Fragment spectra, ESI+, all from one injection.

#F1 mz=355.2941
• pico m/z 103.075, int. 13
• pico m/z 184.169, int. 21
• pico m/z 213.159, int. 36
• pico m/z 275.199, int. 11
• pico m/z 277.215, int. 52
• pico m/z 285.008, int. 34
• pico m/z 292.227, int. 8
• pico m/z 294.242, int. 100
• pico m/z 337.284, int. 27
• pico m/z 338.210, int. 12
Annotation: Ion formula C20H39N2O3+; adduct and structure open. Observed at 418 s.
Peak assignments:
- 103.075 C5H11O2+
- 184.169 C11H22NO+
- 213.159 C11H21N2O2+
- 277.215 C18H29O2+ loss of C2H10N2O
- 292.227 C18H30NO2+ loss of C2H9NO
- 294.242 C18H32NO2+ loss of C2H7NO
- 337.284 C20H37N2O2+ loss of H2O

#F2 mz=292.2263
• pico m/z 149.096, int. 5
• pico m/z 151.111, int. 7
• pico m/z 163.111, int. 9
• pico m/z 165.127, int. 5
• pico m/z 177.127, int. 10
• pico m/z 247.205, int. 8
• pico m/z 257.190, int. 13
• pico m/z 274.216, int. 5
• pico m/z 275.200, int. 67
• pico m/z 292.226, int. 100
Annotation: Ion formula C18H30NO2+; adduct and structure open. Observed at 424 s.
Peak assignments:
- 149.096 C10H13O+
- 151.111 C10H15O+
- 163.111 C11H15O+
- 165.127 C11H17O+
- 177.127 C12H17O+
- 247.205 C17H27O+ loss of CH3NO
- 257.190 C18H25O+ loss of H2O + NH3
- 274.216 C18H28NO+ loss of H2O
- 275.200 C18H27O2+ loss of NH3
- 292.226 C18H30NO2+ precursor

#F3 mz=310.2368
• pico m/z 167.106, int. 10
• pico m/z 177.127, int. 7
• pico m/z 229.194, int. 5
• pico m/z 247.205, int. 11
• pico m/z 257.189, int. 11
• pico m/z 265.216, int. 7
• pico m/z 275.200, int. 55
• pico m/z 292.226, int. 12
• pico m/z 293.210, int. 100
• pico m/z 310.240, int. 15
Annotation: Ion formula C18H32NO3+; adduct and structure open. Observed at 433 s.
Structure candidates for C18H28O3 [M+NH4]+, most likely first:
- FA 18:4+1O, CCC=CCC1C(=O)C=CC1CCCCCCCC(=O)O, p=0.11
- other, p=0.89
Peak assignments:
- 167.106 C10H15O2+
- 177.127 C12H17O+
- 229.194 C17H25+ loss of CH7NO3
- 247.205 C17H27O+ loss of CH5NO2
- 257.189 C18H25O+ loss of 2 H2O + NH3
- 265.216 C17H29O2+ loss of CH3NO
- 275.200 C18H27O2+ loss of H2O + NH3
- 292.226 C18H30NO2+ loss of H2O
- 293.210 C18H29O3+ loss of NH3
- 310.240 C18H32NO3+ precursor

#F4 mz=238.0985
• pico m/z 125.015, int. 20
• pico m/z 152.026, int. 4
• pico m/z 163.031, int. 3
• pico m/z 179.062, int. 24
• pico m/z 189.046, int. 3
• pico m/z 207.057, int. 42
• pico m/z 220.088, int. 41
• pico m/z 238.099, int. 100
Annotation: Level 2: Ketamine | C13H16ClNO | [M+H]+ | CNC1(c2ccccc2Cl)CCCCC1=O. Observed at 436 s.
Peak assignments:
- 125.015 C7H6Cl+ chlorobenzyl
- 152.026 C8H7ClN+ loss of C5H10O
- 163.031 C10H8Cl+ loss of C3H9NO
- 179.062 C11H12Cl+ loss of C2H5NO
- 189.046 C12H10Cl+ loss of CH7NO
- 207.057 C12H12ClO+ loss of CH5N
- 220.088 C13H15ClN+ loss of H2O
- 238.099 C13H17ClNO+ precursor

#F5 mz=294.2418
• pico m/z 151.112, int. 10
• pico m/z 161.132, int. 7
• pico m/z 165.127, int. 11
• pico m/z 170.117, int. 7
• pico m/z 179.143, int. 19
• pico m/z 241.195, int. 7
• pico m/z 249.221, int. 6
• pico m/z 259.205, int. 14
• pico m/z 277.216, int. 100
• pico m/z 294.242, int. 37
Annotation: Ion formula C18H32NO2+; adduct and structure open. Observed at 444 s.
Peak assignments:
- 151.112 C10H15O+
- 161.132 C12H17+
- 165.127 C11H17O+
- 170.117 C9H16NO2+
- 179.143 C12H19O+
- 241.195 C18H25+ loss of 2 H2O + NH3
- 249.221 C17H29O+ loss of CH3NO
- 259.205 C18H27O+ loss of H2O + NH3
- 277.216 C18H29O2+ loss of NH3
- 294.242 C18H32NO2+ precursor

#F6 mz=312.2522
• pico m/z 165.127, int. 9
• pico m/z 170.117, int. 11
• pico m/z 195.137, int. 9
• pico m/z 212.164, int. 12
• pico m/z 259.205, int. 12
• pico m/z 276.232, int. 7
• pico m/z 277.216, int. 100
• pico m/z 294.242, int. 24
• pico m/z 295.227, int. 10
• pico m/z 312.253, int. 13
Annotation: Ion formula C18H34NO3+; adduct and structure open. Observed at 470 s.
Peak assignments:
- 165.127 C11H17O+
- 170.117 C9H16NO2+
- 195.137 C12H19O2+
- 212.164 C12H22NO2+
- 259.205 C18H27O+ loss of 2 H2O + NH3
- 276.232 C18H30NO+ loss of 2 H2O
- 277.216 C18H29O2+ loss of H2O + NH3
- 294.242 C18H32NO2+ loss of H2O
- 295.227 C18H31O3+ loss of NH3
- 312.253 C18H34NO3+ precursor

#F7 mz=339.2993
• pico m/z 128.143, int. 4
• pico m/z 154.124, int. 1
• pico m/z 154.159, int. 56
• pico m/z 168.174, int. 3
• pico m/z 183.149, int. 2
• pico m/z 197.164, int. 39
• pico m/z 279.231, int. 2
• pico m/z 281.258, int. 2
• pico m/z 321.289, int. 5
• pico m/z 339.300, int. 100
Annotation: Ion formula C20H39N2O2+; adduct and structure open. Observed at 489 s.
Peak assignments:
- 128.143 C8H18N+
- 154.159 C10H20N+
- 168.174 C11H22N+
- 183.149 C10H19N2O+
- 197.164 C11H21N2O+
- 321.289 C20H37N2O+ loss of H2O
- 339.300 C20H39N2O2+ precursor

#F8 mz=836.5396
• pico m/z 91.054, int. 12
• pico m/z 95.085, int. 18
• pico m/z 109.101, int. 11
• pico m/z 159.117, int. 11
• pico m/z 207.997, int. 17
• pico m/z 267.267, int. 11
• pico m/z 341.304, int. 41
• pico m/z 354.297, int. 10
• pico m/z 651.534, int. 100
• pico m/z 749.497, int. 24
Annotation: PS 40:6, C46H78NO10P, [M+H]+; phosphatidylserine by its class-specific fragments. Observed at 502 s.
Peak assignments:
- 91.054 C7H7+
- 95.085 C7H11+
- 109.101 C8H13+
- 159.117 C12H15+
- 267.267 C18H35O+
- 341.304 C21H41O3+

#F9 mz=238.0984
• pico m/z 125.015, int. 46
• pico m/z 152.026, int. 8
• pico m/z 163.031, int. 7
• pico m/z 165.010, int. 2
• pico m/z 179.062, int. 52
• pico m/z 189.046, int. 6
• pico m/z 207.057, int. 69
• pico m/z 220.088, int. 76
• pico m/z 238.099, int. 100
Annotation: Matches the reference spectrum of Ketamine. Formula C13H16ClNO, ion [M+H]+, structure CNC1(c2ccccc2Cl)CCCCC1=O. Observed at 503 s.
Peak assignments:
- 125.015 C7H6Cl+ chlorobenzyl
- 152.026 C8H7ClN+ loss of C5H10O
- 163.031 C10H8Cl+ loss of C3H9NO
- 179.062 C11H12Cl+ loss of C2H5NO
- 189.046 C12H10Cl+ loss of CH7NO
- 207.057 C12H12ClO+ loss of CH5N
- 220.088 C13H15ClN+ loss of H2O
- 238.099 C13H17ClNO+ precursor

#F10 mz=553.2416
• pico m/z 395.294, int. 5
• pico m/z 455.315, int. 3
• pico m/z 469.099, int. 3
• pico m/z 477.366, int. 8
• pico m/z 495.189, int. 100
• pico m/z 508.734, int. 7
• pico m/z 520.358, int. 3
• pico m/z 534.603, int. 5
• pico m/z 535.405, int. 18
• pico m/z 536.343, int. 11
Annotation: No confident match or formula. Observed at 550 s.

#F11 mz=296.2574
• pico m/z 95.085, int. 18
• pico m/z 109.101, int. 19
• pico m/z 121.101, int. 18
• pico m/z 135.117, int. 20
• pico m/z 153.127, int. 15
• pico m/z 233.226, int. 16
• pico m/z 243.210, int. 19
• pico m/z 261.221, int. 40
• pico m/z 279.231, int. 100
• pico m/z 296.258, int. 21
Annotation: Ion formula C18H34NO2+; adduct and structure open. Observed at 555 s.
Peak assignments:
- 95.085 C7H11+
- 109.101 C8H13+
- 121.101 C9H13+
- 135.117 C10H15+
- 153.127 C10H17O+
- 233.226 C17H29+ loss of CH5NO2
- 243.210 C18H27+ loss of 2 H2O + NH3
- 261.221 C18H29O+ loss of H2O + NH3
- 279.231 C18H31O2+ loss of NH3
- 296.258 C18H34NO2+ precursor

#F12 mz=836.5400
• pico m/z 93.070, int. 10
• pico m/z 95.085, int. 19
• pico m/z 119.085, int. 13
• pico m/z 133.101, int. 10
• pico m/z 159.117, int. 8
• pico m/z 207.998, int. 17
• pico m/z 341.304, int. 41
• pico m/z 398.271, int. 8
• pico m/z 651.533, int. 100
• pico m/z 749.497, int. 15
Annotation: PS 40:6, C46H78NO10P, [M+H]+; phosphatidylserine by its class-specific fragments. Observed at 569 s.
Peak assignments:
- 93.070 C7H9+
- 95.085 C7H11+
- 119.085 C9H11+
- 133.101 C10H13+
- 159.117 C12H15+
- 341.304 C21H41O3+

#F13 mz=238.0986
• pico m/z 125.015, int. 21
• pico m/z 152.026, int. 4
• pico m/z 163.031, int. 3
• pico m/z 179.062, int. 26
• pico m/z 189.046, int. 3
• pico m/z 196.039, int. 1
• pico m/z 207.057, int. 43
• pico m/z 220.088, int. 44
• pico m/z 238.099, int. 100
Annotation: [M+H]+ of Ketamine (C13H16ClNO); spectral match. CNC1(c2ccccc2Cl)CCCCC1=O. Observed at 572 s.
Peak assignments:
- 125.015 C7H6Cl+ chlorobenzyl
- 152.026 C8H7ClN+ loss of C5H10O
- 163.031 C10H8Cl+ loss of C3H9NO
- 179.062 C11H12Cl+ loss of C2H5NO
- 189.046 C12H10Cl+ loss of CH7NO
- 207.057 C12H12ClO+ loss of CH5N
- 220.088 C13H15ClN+ loss of H2O
- 238.099 C13H17ClNO+ precursor

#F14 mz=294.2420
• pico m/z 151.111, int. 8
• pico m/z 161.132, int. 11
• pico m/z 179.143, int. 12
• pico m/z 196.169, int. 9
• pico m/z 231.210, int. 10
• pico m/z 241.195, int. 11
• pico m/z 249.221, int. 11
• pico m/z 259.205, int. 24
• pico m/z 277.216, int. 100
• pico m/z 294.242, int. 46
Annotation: Ion formula C18H32NO2+; adduct and structure open. Observed at 588 s.
Peak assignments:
- 151.111 C10H15O+
- 161.132 C12H17+
- 179.143 C12H19O+
- 196.169 C12H22NO+ loss of C6H10O
- 231.210 C17H27+ loss of CH5NO2
- 241.195 C18H25+ loss of 2 H2O + NH3
- 249.221 C17H29O+ loss of CH3NO
- 259.205 C18H27O+ loss of H2O + NH3
- 277.216 C18H29O2+ loss of NH3
- 294.242 C18H32NO2+ precursor

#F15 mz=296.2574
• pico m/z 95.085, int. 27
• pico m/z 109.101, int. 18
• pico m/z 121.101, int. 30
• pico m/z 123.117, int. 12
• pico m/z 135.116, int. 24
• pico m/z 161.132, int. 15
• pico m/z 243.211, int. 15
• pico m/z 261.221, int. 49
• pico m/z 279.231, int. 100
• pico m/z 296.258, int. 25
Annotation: Ion formula C18H34NO2+; adduct and structure open. Observed at 621 s.
Peak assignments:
- 95.085 C7H11+
- 109.101 C8H13+
- 121.101 C9H13+
- 123.117 C9H15+
- 135.116 C10H15+
- 161.132 C12H17+
- 243.211 C18H27+ loss of 2 H2O + NH3
- 261.221 C18H29O+ loss of H2O + NH3
- 279.231 C18H31O2+ loss of NH3
- 296.258 C18H34NO2+ precursor

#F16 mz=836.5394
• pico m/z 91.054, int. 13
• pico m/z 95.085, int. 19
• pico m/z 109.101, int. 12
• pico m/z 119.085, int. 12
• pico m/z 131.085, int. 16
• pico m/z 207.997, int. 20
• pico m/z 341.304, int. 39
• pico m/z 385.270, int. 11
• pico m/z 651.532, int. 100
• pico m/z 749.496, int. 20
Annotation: Fragments are those of a phosphatidylserine. Mass fits PS 40:6, C46H78NO10P, as [M+H]+. Sum composition; the individual chains are not resolved. Observed at 632 s.
Peak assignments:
- 91.054 C7H7+
- 95.085 C7H11+
- 109.101 C8H13+
- 119.085 C9H11+
- 131.085 C10H11+
- 341.304 C21H41O3+
- 385.270 C18H42O6P+

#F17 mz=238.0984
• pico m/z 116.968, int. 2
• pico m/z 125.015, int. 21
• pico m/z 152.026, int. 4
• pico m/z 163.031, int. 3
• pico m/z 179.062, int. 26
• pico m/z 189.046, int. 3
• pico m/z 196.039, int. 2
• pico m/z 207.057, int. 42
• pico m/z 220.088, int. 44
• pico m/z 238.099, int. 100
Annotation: Neutral formula C13H16ClNO ([M+H]+); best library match Ketamine, SMILES CNC1(c2ccccc2Cl)CCCCC1=O. Observed at 635 s.
Peak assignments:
- 125.015 C7H6Cl+ chlorobenzyl
- 152.026 C8H7ClN+ loss of C5H10O
- 163.031 C10H8Cl+ loss of C3H9NO
- 179.062 C11H12Cl+ loss of C2H5NO
- 189.046 C12H10Cl+ loss of CH7NO
- 207.057 C12H12ClO+ loss of CH5N
- 220.088 C13H15ClN+ loss of H2O
- 238.099 C13H17ClNO+ precursor

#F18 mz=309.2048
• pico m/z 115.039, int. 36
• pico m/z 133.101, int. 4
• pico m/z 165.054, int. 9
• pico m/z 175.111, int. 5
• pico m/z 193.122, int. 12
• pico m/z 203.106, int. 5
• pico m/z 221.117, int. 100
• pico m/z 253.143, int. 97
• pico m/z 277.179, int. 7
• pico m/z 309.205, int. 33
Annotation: Ion formula C18H29O4+; adduct and structure open. Observed at 641 s.
Peak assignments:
- 115.039 C5H7O3+
- 133.101 C10H13+
- 165.054 C9H9O3+
- 175.111 C12H15O+
- 193.122 C12H17O2+
- 221.117 C13H17O3+ loss of C5H12O
- 253.143 C14H21O4+ loss of C4H8
- 277.179 C17H25O3+ loss of CH4O
- 309.205 C18H29O4+ precursor

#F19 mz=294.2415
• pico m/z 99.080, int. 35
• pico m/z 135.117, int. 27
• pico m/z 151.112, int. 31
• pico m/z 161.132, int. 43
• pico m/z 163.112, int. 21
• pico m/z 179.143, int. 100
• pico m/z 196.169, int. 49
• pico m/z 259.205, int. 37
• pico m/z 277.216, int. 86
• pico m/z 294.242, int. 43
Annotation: Ion formula C18H32NO2+; adduct and structure open. Observed at 649 s.
Peak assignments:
- 99.080 C6H11O+
- 135.117 C10H15+
- 151.112 C10H15O+
- 161.132 C12H17+
- 163.112 C11H15O+
- 179.143 C12H19O+
- 196.169 C12H22NO+ loss of C6H10O
- 259.205 C18H27O+ loss of H2O + NH3
- 277.216 C18H29O2+ loss of NH3
- 294.242 C18H32NO2+ precursor

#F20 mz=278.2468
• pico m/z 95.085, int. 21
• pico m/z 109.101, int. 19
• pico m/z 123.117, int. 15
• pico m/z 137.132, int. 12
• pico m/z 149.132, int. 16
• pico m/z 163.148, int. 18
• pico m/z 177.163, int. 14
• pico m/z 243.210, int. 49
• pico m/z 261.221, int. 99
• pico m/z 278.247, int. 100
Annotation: Ion formula C18H32NO+; adduct and structure open. Observed at 679 s.
Peak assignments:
- 95.085 C7H11+
- 109.101 C8H13+
- 123.117 C9H15+
- 137.132 C10H17+
- 149.132 C11H17+
- 163.148 C12H19+
- 177.163 C13H21+
- 243.210 C18H27+ loss of H2O + NH3
- 261.221 C18H29O+ loss of NH3
- 278.247 C18H32NO+ precursor

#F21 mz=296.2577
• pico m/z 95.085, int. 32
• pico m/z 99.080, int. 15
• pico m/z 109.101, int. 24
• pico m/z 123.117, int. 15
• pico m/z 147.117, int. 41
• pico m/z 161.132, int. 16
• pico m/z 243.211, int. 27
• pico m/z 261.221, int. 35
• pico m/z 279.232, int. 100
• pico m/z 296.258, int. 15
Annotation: Ion formula C18H34NO2+; adduct and structure open. Observed at 690 s.
Peak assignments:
- 95.085 C7H11+
- 99.080 C6H11O+
- 109.101 C8H13+
- 123.117 C9H15+
- 147.117 C11H15+
- 161.132 C12H17+
- 243.211 C18H27+ loss of 2 H2O + NH3
- 261.221 C18H29O+ loss of H2O + NH3
- 279.232 C18H31O2+ loss of NH3
- 296.258 C18H34NO2+ precursor

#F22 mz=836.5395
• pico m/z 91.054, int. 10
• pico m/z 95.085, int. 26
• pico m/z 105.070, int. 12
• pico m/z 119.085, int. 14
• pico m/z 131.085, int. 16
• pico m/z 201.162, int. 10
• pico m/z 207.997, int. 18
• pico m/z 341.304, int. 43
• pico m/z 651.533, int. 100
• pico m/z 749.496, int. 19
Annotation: Level 3: PS 40:6 | C46H78NO10P | [M+H]+. Observed at 695 s.
Peak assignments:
- 91.054 C7H7+
- 95.085 C7H11+
- 105.070 C8H9+
- 119.085 C9H11+
- 131.085 C10H11+
- 341.304 C21H41O3+

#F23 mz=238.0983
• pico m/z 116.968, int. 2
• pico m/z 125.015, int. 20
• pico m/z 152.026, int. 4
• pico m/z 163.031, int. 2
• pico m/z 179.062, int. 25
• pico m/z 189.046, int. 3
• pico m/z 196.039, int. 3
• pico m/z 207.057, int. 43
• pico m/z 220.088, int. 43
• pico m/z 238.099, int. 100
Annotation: Neutral formula C13H16ClNO ([M+H]+); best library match Ketamine, SMILES CNC1(c2ccccc2Cl)CCCCC1=O. Observed at 707 s.
Peak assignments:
- 125.015 C7H6Cl+ chlorobenzyl
- 152.026 C8H7ClN+ loss of C5H10O
- 163.031 C10H8Cl+ loss of C3H9NO
- 179.062 C11H12Cl+ loss of C2H5NO
- 189.046 C12H10Cl+ loss of CH7NO
- 207.057 C12H12ClO+ loss of CH5N
- 220.088 C13H15ClN+ loss of H2O
- 238.099 C13H17ClNO+ precursor

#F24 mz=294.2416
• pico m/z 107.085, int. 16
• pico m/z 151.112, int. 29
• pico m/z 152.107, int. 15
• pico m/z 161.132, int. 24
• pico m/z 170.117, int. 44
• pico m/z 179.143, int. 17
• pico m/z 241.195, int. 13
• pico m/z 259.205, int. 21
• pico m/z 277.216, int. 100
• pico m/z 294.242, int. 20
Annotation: Ion formula C18H32NO2+; adduct and structure open. Observed at 717 s.
Peak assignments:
- 107.085 C8H11+
- 151.112 C10H15O+
- 152.107 C9H14NO+
- 161.132 C12H17+
- 170.117 C9H16NO2+
- 179.143 C12H19O+
- 241.195 C18H25+ loss of 2 H2O + NH3
- 259.205 C18H27O+ loss of H2O + NH3
- 277.216 C18H29O2+ loss of NH3
- 294.242 C18H32NO2+ precursor

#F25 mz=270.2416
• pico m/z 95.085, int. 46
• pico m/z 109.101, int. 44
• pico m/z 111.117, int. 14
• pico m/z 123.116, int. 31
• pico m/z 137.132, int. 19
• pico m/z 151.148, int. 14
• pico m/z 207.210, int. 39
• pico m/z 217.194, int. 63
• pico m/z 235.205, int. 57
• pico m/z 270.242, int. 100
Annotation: Ion formula C16H32NO2+; adduct and structure open. Observed at 742 s.
Peak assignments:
- 95.085 C7H11+
- 109.101 C8H13+
- 111.117 C8H15+
- 123.116 C9H15+
- 137.132 C10H17+
- 151.148 C11H19+
- 207.210 C15H27+ loss of CH5NO2
- 217.194 C16H25+ loss of 2 H2O + NH3
- 235.205 C16H27O+ loss of H2O + NH3
- 270.242 C16H32NO2+ precursor

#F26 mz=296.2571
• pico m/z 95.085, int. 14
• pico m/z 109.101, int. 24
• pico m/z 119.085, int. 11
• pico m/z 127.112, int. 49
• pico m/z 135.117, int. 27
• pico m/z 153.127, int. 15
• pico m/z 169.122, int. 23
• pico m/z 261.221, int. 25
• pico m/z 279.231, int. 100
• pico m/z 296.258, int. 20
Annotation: Ion formula C18H34NO2+; adduct and structure open. Observed at 747 s.
Peak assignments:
- 95.085 C7H11+
- 109.101 C8H13+
- 119.085 C9H11+
- 127.112 C8H15O+
- 135.117 C10H15+
- 153.127 C10H17O+
- 169.122 C10H17O2+
- 261.221 C18H29O+ loss of H2O + NH3
- 279.231 C18H31O2+ loss of NH3
- 296.258 C18H34NO2+ precursor

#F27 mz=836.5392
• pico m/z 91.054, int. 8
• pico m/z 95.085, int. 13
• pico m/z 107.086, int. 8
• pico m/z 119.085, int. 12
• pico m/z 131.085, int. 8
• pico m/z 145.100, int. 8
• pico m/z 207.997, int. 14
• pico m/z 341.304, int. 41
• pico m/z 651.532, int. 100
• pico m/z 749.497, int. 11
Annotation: Lipid: PS 40:6 (C46H78NO10P, [M+H]+). Observed at 761 s.
Peak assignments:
- 91.054 C7H7+
- 95.085 C7H11+
- 107.086 C8H11+
- 119.085 C9H11+
- 131.085 C10H11+
- 145.100 C11H13+
- 341.304 C21H41O3+

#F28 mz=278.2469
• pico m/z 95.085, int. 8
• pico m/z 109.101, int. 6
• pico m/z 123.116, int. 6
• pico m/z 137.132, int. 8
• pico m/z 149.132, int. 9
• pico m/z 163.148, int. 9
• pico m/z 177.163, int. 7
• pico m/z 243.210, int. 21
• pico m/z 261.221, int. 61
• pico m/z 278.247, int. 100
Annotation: Ion formula C18H32NO+; adduct and structure open. Observed at 770 s.
Peak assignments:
- 95.085 C7H11+
- 109.101 C8H13+
- 123.116 C9H15+
- 137.132 C10H17+
- 149.132 C11H17+
- 163.148 C12H19+
- 177.163 C13H21+
- 243.210 C18H27+ loss of H2O + NH3
- 261.221 C18H29O+ loss of NH3
- 278.247 C18H32NO+ precursor

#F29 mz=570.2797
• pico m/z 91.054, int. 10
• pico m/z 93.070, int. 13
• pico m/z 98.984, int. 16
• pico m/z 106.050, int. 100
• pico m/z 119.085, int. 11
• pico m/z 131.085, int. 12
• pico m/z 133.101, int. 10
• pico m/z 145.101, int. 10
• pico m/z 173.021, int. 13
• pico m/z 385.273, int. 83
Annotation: Lipid LPS 22:6 (C28H44NO9P, [M+H]+), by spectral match. Observed at 778 s.
Peak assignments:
- 91.054 C7H7+
- 93.070 C7H9+
- 98.984 H4O4P+
- 106.050 C3H8NO3+
- 119.085 C9H11+
- 131.085 C10H11+
- 133.101 C10H13+
- 145.101 C11H13+
- 173.021 C3H10O6P+
- 385.273 C25H37O3+

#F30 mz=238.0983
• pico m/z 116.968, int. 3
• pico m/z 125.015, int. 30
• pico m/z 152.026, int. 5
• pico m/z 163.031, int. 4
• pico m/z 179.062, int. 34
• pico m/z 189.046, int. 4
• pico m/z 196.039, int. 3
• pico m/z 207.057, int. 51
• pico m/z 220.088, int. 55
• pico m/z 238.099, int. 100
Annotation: Ketamine, CNC1(c2ccccc2Cl)CCCCC1=O or a close isomer (C13H16ClNO, [M+H]+). Observed at 794 s.
Structure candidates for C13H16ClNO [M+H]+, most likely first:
- Ketamine, CNC1(c2ccccc2Cl)CCCCC1=O, p=0.46
- other, p=0.54
Peak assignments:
- 125.015 C7H6Cl+
- 152.026 C8H7ClN+ loss of C5H10O
- 163.031 C10H8Cl+ loss of C3H9NO
- 179.062 C11H12Cl+ loss of C2H5NO
- 189.046 C12H10Cl+ loss of CH7NO
- 207.057 C12H12ClO+ loss of CH5N
- 220.088 C13H15ClN+ loss of H2O
- 238.099 C13H17ClNO+ precursor

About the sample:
Source: Mus musculus
MS platform: LTQ Orbitrap Velos
Preparation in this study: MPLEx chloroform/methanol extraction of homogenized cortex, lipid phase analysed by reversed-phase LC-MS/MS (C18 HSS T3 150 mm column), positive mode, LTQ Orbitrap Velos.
Sample metadata: treatment: West Nile virus E218A mutant; time: 2 days; extract: MPLEx chloroform/methanol, lipid phase; strain: C57BL/6J; method: LC-MS/MS lipidomics, positive mode, C18 150 mm; material: brain cortex
Dataset: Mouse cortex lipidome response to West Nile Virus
